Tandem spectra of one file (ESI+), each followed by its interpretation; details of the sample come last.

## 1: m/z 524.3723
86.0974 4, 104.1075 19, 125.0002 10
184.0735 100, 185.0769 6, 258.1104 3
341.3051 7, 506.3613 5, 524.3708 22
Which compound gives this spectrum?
[M+H]+ of LPC 18:0, C26H54NO7P (rule-based lipid annotation). Retention time: 7.1 min.
Assigned peaks: m/z 524.3708 precursor; m/z 506.3613 C26H53NO6P+; m/z 341.3051 C21H41O3+; m/z 184.0735 C5H15NO4P+; m/z 125.0002 C2H6O4P+; m/z 104.1075 C5H14NO+; m/z 86.0974 C5H12N+

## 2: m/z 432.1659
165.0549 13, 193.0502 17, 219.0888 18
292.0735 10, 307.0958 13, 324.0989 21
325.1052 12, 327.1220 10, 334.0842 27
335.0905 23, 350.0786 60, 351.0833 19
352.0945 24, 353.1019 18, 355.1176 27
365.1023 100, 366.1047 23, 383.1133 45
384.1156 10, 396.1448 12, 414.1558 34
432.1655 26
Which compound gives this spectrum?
Ion formula C22H26NO8+; adduct and structure open. Confidence 0.98. Retention time: 3.7 min.
Assigned peaks: m/z 432.1655 precursor; m/z 414.1558 C22H24NO7+; m/z 396.1448 C22H22NO6+; m/z 383.1133 C21H19O7+; m/z 365.1023 C21H17O6+; m/z 355.1176 C20H19O6+; m/z 353.1019 C20H17O6+; m/z 352.0945 C20H16O6+•; m/z 350.0786 C20H14O6+•; m/z 335.0905 C20H15O5+; m/z 334.0842 C20H14O5+•; m/z 327.1220 C19H19O5+; m/z 324.0989 C19H16O5+•; m/z 307.0958 C19H15O4+; m/z 219.0888 C12H13NO3+•; m/z 193.0502 C10H9O4+; m/z 165.0549 C9H9O3+

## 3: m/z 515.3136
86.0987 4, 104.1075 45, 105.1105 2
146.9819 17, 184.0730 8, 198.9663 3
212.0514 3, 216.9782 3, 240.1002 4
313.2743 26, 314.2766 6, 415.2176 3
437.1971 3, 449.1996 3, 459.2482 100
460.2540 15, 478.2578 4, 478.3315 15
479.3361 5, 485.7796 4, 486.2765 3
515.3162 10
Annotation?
Unassigned. Retention time: 6.5 min.

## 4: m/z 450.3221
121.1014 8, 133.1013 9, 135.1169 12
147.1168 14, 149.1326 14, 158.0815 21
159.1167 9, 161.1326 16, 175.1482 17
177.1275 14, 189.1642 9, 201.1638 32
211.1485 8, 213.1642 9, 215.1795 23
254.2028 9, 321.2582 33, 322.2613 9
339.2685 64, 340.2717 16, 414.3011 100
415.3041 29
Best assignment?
Ion formula C26H44NO5+; adduct and structure open. May be an in-source fragment. Confidence 1.00. Retention time: 5.3 min.
Assigned peaks: m/z 414.3011 C26H40NO3+; m/z 339.2685 C24H35O+; m/z 321.2582 C24H33+; m/z 215.1795 C16H23+; m/z 213.1642 C16H21+; m/z 211.1485 C16H19+; m/z 201.1638 C15H21+; m/z 189.1642 C14H21+; m/z 177.1275 C12H17O+; m/z 175.1482 C13H19+; m/z 161.1326 C12H17+; m/z 159.1167 C12H15+; m/z 158.0815 C7H12NO3+; m/z 149.1326 C11H17+; m/z 147.1168 C11H15+; m/z 135.1169 C10H15+; m/z 133.1013 C10H13+; m/z 121.1014 C9H13+

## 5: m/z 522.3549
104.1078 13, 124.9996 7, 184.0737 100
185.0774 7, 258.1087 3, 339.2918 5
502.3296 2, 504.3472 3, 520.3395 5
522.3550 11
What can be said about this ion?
Lipid: LPC 18:1 (C26H52NO7P, [M+H]+). Retention time: 6.6 min.
Assigned peaks: m/z 522.3550 precursor; m/z 184.0737 C5H15NO4P+; m/z 124.9996 C2H6O4P+; m/z 104.1078 C5H14NO+

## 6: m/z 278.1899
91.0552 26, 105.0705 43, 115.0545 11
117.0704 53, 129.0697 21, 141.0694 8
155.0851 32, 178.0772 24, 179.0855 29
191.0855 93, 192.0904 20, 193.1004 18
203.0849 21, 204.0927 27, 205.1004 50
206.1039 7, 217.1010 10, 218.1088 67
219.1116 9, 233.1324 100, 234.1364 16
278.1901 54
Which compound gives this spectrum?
Ion formula C20H24N+; adduct and structure open. Confidence 1.00. Retention time: 4.6 min.
Assigned peaks: m/z 278.1901 precursor; m/z 233.1324 C18H17+; m/z 218.1088 C17H14+•; m/z 205.1004 C16H13+; m/z 204.0927 C16H12+•; m/z 193.1004 C15H13+; m/z 191.0855 C15H11+; m/z 179.0855 C14H11+; m/z 178.0772 C14H10+•; m/z 155.0851 C12H11+; m/z 141.0694 C11H9+; m/z 129.0697 C10H9+; m/z 117.0704 C9H9+; m/z 115.0545 C9H7+; m/z 105.0705 C8H9+; m/z 91.0552 C7H7+

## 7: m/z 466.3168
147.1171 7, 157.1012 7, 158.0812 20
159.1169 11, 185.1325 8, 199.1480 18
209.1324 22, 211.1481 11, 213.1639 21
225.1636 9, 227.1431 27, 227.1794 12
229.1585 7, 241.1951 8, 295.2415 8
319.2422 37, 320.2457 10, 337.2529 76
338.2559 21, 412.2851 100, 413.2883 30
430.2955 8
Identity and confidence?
Putatively glycocholic acid (C26H43NO6, [M+H]+): CC(CCC(O)=NCC(=O)O)C1CCC2C3C(O)CC4CC(O)CCC4(C)C3CC(O)C12C. Retention time: 4.7 min.
Assigned peaks: m/z 412.2851 C26H38NO3+; m/z 337.2529 C24H33O+; m/z 319.2422 C24H31+; m/z 241.1951 C18H25+; m/z 229.1585 C16H21O+; m/z 227.1794 C17H23+; m/z 227.1431 C16H19O+; m/z 225.1636 C17H21+; m/z 213.1639 C16H21+; m/z 211.1481 C16H19+; m/z 209.1324 C16H17+; m/z 199.1480 C15H19+; m/z 185.1325 C14H17+; m/z 159.1169 C12H15+; m/z 158.0812 C7H12NO3+; m/z 157.1012 C12H13+; m/z 147.1171 C11H15+

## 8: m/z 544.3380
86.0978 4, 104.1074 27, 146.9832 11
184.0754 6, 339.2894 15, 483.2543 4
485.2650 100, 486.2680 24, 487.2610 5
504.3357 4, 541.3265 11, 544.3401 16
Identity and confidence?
C26H52NNaO7P+; most likely C26H52NO7P as [M+Na]+. No structure assigned. Likely class: Glycerophospholipids. Confidence 0.98. Retention time: 6.7 min.
Assigned peaks: m/z 544.3401 precursor; m/z 485.2650 C23H43NaO7P+; m/z 339.2894 C21H39O3+; m/z 184.0754 C12H10NO+; m/z 104.1074 C5H14NO+

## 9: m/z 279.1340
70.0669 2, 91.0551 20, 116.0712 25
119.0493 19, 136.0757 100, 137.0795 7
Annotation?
Level 2: tyrosyl-proline | C14H18N2O4 | [M+H]+ | NC(Cc1ccc(O)cc1)C(=O)N1CCCC1C(=O)O. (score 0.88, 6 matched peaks). Retention time: 0.7 min.
Assigned peaks: m/z 136.0757 C8H10NO+ tyrosine immonium; m/z 119.0493 C8H7O+; m/z 116.0712 C5H10NO2+; m/z 91.0551 C7H7+ benzyl/tropylium

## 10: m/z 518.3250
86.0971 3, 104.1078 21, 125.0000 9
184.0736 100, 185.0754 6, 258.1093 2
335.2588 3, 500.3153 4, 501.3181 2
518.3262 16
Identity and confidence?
LPC 18:3, C26H48NO7P, [M+H]+; lysophosphatidylcholine by its class-specific fragments. The chain is known only by its carbons and double bonds. Retention time: 6.0 min.
Assigned peaks: m/z 518.3262 precursor; m/z 500.3153 C26H47NO6P+; m/z 184.0736 C5H15NO4P+; m/z 125.0000 C2H6O4P+; m/z 104.1078 C5H14NO+

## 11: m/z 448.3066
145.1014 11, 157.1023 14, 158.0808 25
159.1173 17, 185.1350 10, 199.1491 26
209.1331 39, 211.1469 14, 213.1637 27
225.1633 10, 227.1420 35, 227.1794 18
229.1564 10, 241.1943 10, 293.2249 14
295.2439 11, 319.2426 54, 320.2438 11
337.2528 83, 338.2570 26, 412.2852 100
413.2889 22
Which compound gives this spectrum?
Ion formula C26H42NO5+; adduct and structure open. Likely class: Steroids and steroid derivatives. Confidence 1.00. Retention time: 4.7 min.
Assigned peaks: m/z 412.2852 C26H38NO3+; m/z 337.2528 C24H33O+; m/z 319.2426 C24H31+; m/z 241.1943 C18H25+; m/z 227.1794 C17H23+; m/z 227.1420 C16H19O+; m/z 225.1633 C17H21+; m/z 213.1637 C16H21+; m/z 209.1331 C16H17+; m/z 199.1491 C15H19+; m/z 159.1173 C12H15+; m/z 158.0808 C7H12NO3+; m/z 145.1014 C11H13+

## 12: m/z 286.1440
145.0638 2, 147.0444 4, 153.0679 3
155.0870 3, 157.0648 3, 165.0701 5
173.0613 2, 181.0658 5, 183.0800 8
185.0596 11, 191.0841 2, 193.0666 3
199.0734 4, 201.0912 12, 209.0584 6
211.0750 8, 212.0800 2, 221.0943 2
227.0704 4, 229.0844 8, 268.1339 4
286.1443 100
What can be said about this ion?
C17H20NO3+; most likely C17H19NO3 as [M+H]+. No structure assigned. Likely class: Morphinans. Confidence 0.98. Retention time: 0.4 min.
Assigned peaks: m/z 286.1443 precursor; m/z 268.1339 C17H18NO2+; m/z 227.0704 C14H11O3+; m/z 211.0750 C14H11O2+; m/z 201.0912 C13H13O2+; m/z 185.0596 C12H9O2+; m/z 183.0800 C13H11O+; m/z 181.0658 C13H9O+; m/z 165.0701 C13H9+; m/z 157.0648 C11H9O+; m/z 147.0444 C9H7O2+; m/z 145.0638 C10H9O+
Structure candidates for C17H19NO3 [M+H]+, most likely first: CN1CCC23C4C5=CC1C2C=CC(O)C3OC4=C(O)C=C5: 30%; CC1C2C=CC(O)C3Oc4c(O)ccc5c4C23CC5N1C: 9%; something else: 61%

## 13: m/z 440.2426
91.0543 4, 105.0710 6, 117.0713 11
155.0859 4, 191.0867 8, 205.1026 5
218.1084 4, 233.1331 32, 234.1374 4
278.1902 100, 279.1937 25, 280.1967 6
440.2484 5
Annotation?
Ion formula C26H34NO5+; adduct and structure open. Confidence 0.90. Retention time: 4.2 min.
Assigned peaks: m/z 440.2484 precursor; m/z 278.1902 C20H24N+; m/z 233.1331 C18H17+

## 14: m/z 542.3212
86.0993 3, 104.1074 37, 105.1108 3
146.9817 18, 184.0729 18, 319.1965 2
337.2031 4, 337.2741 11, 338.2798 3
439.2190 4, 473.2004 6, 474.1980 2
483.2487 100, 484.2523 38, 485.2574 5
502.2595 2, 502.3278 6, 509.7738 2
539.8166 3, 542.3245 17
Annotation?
C26H50NNaO7P+; most likely C26H50NO7P as [M+Na]+. No structure assigned. Likely class: Glycerophospholipids. Confidence 0.99. Retention time: 6.3 min.
Assigned peaks: m/z 542.3245 precursor; m/z 483.2487 C23H41NaO7P+; m/z 337.2741 C21H37O3+; m/z 146.9817 C2H5NaO4P+; m/z 104.1074 C5H14NO+

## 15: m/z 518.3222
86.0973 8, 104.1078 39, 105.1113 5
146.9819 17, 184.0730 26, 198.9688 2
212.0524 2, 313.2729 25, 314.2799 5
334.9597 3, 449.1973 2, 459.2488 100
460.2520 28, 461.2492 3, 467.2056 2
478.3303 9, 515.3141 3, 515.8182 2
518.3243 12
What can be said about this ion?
Lipid LPC 16:0 (C24H50NO7P, [M+Na]+); chains and positions are not fixed. Confidence 0.95. Retention time: 6.5 min.
Assigned peaks: m/z 518.3243 precursor; m/z 478.3303 C24H49NO6P+; m/z 459.2488 C21H41NaO7P+; m/z 313.2729 C19H37O3+; m/z 146.9819 C2H5NaO4P+; m/z 104.1078 C5H14NO+; m/z 86.0973 C5H12N+

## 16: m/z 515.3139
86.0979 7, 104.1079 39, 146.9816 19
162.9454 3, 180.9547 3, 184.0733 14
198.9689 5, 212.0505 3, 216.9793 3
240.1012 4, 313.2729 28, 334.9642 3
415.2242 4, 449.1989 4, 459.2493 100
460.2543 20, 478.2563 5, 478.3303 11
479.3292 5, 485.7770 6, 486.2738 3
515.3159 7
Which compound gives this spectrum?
No confident match or formula. Retention time: 6.5 min.

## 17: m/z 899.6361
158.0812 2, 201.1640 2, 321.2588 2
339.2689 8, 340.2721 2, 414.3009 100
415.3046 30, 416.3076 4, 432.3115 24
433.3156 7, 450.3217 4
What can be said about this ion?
Ion formula C52H87N2O10+; adduct and structure open. Confidence 1.00. Retention time: 5.3 min.
Assigned peaks: m/z 432.3115 C26H42NO4+; m/z 414.3009 C26H40NO3+; m/z 339.2689 C24H35O+
Structure candidates for C26H43NO5 [2M+H]+, most likely first: Glycoursodeoxycholic acid, CC(CCC(=O)NCC(=O)O)C1CCC2C3C(O)CC4CC(O)CCC4(C)C3CCC12C: 30%; glycodeoxycholic acid, CC(CCC(=O)NCC(=O)O)C1CCC2C3CCC4CC(O)CCC4(C)C3CC(O)C12C: 6%; Glycohyodeoxycholic acid, CC(CCC(=O)NCC(=O)O)C1CCC2C3CC(O)C4CC(O)CCC4(C)C3CCC12C: 5%; something else: 59%

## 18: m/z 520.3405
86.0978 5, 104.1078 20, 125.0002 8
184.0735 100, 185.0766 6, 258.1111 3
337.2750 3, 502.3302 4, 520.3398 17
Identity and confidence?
Level 3: LPC 18:2 | C26H50NO7P | [M+H]+. Retention time: 6.3 min.
Assigned peaks: m/z 520.3398 precursor; m/z 502.3302 C26H49NO6P+; m/z 184.0735 C5H15NO4P+; m/z 125.0002 C2H6O4P+; m/z 104.1078 C5H14NO+

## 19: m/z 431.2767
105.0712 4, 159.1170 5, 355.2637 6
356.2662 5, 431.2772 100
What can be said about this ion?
Ion formula C24H40NaO5+; adduct and structure open. Confidence 0.98. Retention time: 5.2 min.
Assigned peaks: m/z 431.2772 precursor; m/z 355.2637 C24H35O2+; m/z 159.1170 C12H15+

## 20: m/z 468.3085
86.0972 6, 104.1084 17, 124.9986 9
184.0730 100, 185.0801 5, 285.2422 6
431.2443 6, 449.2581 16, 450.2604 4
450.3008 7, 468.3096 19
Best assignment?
Level 3: LPC 14:0 | C22H46NO7P | [M+H]+. Retention time: 5.9 min.
Assigned peaks: m/z 468.3096 precursor; m/z 285.2422 C17H33O3+; m/z 185.0801 C9H13O4+; m/z 184.0730 C5H15NO4P+; m/z 86.0972 C5H12N+

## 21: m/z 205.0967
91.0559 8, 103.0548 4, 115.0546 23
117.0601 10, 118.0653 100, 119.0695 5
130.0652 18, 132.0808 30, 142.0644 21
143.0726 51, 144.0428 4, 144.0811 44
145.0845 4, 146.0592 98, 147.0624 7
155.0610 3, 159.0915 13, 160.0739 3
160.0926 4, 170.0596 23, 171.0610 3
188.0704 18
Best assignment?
Tryptophan, C11H12N2O2, [M+H]+, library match (level 2). SMILES NC(Cc1c[nH]c2ccccc12)C(=O)O. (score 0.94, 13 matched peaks). Retention time: 0.9 min.
Assigned peaks: m/z 188.0704 C11H10NO2+; m/z 170.0596 C11H8NO+; m/z 159.0915 C10H11N2+ tryptophan immonium; m/z 146.0592 C9H8NO+; m/z 144.0811 C10H10N+; m/z 143.0726 C10H9N+•; m/z 142.0644 C10H8N+; m/z 132.0808 C9H10N+; m/z 130.0652 C9H8N+ indolylmethyl (quinolinium); m/z 118.0653 C8H8N+; m/z 115.0546 C9H7+

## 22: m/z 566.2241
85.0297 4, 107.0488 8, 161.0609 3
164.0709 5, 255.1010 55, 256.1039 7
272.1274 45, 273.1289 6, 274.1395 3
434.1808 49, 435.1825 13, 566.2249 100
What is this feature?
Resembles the [M+H]+ spectrum of a known compound (CC(=O)N1CCc2ccc(O)c(OC3OC(COC4OCC(O)(CO)C4O)C(O)C(O)C3O)c2C1Cc1ccc(O)cc1, m/z 608.2338); the precursor differs by -C2H2O. Ion C27H36NO12+, neutral C27H35NO12. The scaffold is a hypothesis. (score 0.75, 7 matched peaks). Retention time: 0.8 min.
Assigned peaks: m/z 566.2249 precursor; m/z 434.1808 C22H28NO8+; m/z 272.1274 C16H18NO3+; m/z 255.1010 C16H15O3+; m/z 164.0709 C9H10NO2+; m/z 107.0488 C7H7O+

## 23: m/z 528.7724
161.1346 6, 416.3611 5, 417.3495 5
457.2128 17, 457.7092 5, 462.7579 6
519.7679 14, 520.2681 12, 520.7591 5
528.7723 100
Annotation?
No confident match or formula. Retention time: 4.0 min.

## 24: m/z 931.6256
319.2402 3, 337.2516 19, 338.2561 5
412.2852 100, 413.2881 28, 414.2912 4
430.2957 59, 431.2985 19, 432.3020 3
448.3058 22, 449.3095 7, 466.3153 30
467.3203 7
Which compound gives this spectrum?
Ion formula C52H87N2O12+; adduct and structure open. Likely class: Steroids and steroid derivatives. Confidence 1.00. Retention time: 4.8 min.
Assigned peaks: m/z 466.3153 C26H44NO6+; m/z 448.3058 C26H42NO5+; m/z 430.2957 C26H40NO4+; m/z 412.2852 C26H38NO3+; m/z 337.2516 C24H33O+
Structure candidates for C26H43NO6 [2M+H]+, most likely first: glycocholic acid, CC(CCC(=O)NCC(=O)O)C1CCC2C3C(O)CC4CC(O)CCC4(C)C3CC(O)C12C: 30%; something else: 70%

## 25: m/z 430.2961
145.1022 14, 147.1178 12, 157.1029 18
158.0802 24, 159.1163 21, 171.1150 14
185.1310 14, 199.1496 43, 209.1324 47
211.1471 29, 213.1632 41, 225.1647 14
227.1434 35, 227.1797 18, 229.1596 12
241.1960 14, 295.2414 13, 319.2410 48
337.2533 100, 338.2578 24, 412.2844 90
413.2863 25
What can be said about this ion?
Ion formula C26H40NO4+; adduct and structure open. Confidence 1.00. Retention time: 4.7 min.
Assigned peaks: m/z 412.2844 C26H38NO3+; m/z 337.2533 C24H33O+; m/z 319.2410 C24H31+; m/z 295.2414 C22H31+; m/z 241.1960 C18H25+; m/z 229.1596 C16H21O+; m/z 227.1797 C17H23+; m/z 227.1434 C16H19O+; m/z 225.1647 C17H21+; m/z 213.1632 C16H21+; m/z 209.1324 C16H17+; m/z 159.1163 C12H15+; m/z 158.0802 C7H12NO3+; m/z 147.1178 C11H15+

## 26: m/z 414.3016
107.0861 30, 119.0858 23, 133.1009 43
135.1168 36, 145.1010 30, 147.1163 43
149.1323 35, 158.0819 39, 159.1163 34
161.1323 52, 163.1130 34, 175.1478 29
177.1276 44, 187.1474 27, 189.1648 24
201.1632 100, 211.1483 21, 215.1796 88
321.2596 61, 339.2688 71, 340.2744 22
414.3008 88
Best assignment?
Ion formula C26H40NO3+; adduct and structure open. May be an in-source fragment. Confidence 1.00. Retention time: 5.3 min.
Assigned peaks: m/z 414.3008 precursor; m/z 339.2688 C24H35O+; m/z 215.1796 C16H23+; m/z 211.1483 C16H19+; m/z 201.1632 C15H21+; m/z 187.1474 C14H19+; m/z 177.1276 C12H17O+; m/z 175.1478 C13H19+; m/z 161.1323 C12H17+; m/z 159.1163 C12H15+; m/z 158.0819 C7H12NO3+; m/z 149.1323 C11H17+; m/z 147.1163 C11H15+; m/z 145.1010 C11H13+; m/z 135.1168 C10H15+; m/z 133.1009 C10H13+; m/z 119.0858 C9H11+; m/z 107.0861 C8H11+

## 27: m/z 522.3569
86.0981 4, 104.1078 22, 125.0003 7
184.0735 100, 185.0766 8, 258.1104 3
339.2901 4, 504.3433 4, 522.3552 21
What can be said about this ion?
[M+H]+ of LPC 18:1, C26H52NO7P (rule-based lipid annotation). Retention time: 6.6 min.
Assigned peaks: m/z 522.3552 precursor; m/z 339.2901 C21H39O3+; m/z 184.0735 C5H15NO4P+; m/z 125.0003 C2H6O4P+; m/z 104.1078 C5H14NO+

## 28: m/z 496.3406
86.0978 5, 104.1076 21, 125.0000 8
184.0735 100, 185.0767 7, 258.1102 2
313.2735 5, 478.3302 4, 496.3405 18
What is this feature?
[M+H]+ of LPC 16:0, C24H50NO7P (rule-based lipid annotation). Retention time: 6.5 min.
Assigned peaks: m/z 496.3405 precursor; m/z 478.3302 C24H49NO6P+; m/z 313.2735 C19H37O3+; m/z 184.0735 C5H15NO4P+; m/z 125.0000 C2H6O4P+; m/z 104.1076 C5H14NO+

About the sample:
Organism: Homo sapiens
Mass spectrometer: impact
Sample: treatment: surgery (ileocolonic resection or colectomy); material: feces; clinical group: ulcerative colitis
Title: SEED Grants - IBD Fecal
